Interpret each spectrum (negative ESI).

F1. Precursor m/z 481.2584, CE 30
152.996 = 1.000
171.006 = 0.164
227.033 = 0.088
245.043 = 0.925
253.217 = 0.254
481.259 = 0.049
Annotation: Lipid: LPG 16:1 (C22H43O9P, [M-H]-). Retention time: 7.2 min.
Peak assignments: 481.259 precursor; 253.217 C16H29O2-; 245.043 C6H14O8P-; 227.033 C6H12O7P-; 171.006 C3H8O6P-; 152.996 C3H6O5P-

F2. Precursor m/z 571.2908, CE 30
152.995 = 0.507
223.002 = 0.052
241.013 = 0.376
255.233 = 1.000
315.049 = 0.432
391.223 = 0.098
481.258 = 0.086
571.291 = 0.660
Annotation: LPI 16:0, C25H49O12P, [M-H]-; lysophosphatidylinositol by its class-specific fragments. Branching and the place of the chain on the backbone are not determined. Retention time: 7.2 min.
Peak assignments: 571.291 precursor; 481.258 C22H42O9P- (loss of C3H6O3); 315.049 C9H16O10P-; 255.233 C16H31O2-; 241.013 C6H10O8P-; 152.995 C3H6O5P-

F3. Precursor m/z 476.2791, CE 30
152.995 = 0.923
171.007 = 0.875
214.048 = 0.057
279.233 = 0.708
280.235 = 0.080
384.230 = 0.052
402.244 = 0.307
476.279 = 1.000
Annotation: LPE 18:2, C23H44NO7P, [M-H]-; lysophosphatidylethanolamine by its class-specific fragments. Retention time: 7.1 min.
Peak assignments: 476.279 precursor; 384.230 C20H35NO4P- (loss of C3H8O3); 279.233 C18H31O2-; 214.048 C5H13NO6P-; 171.007 C3H8O6P-; 152.995 C3H6O5P-

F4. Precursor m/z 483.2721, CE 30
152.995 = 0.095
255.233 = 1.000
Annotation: [M-H]- of LPG 16:0, C22H45O9P (rule-based lipid annotation). Retention time: 7.1 min.
Peak assignments: 255.233 C16H31O2-; 152.995 C3H6O5P-

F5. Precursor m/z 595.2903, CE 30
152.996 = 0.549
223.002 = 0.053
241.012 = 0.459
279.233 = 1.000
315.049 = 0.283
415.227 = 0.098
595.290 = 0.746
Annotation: Lipid: LPI 18:2 (C27H49O12P, [M-H]-). Retention time: 7.0 min.
Peak assignments: 595.290 precursor; 415.227 C21H36O6P-; 315.049 C9H16O10P-; 279.233 C18H31O2-; 241.012 C6H10O8P-; 223.002 C6H8O7P-; 152.996 C3H6O5P-

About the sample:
Organism or sample type: Ipomoea batatas
Instrument: Shimadzu LCMS-9030
Sample: extract: 80% methanol; material: leaves; strain: Atacama; method: reversed-phase C18, negative mode, Shimadzu LCMS-9030 qTOF; chromatography: Reversed phase; Shim pack Velox C18 (100 x 2.1 mm, 2.7 um); number: 3
Project: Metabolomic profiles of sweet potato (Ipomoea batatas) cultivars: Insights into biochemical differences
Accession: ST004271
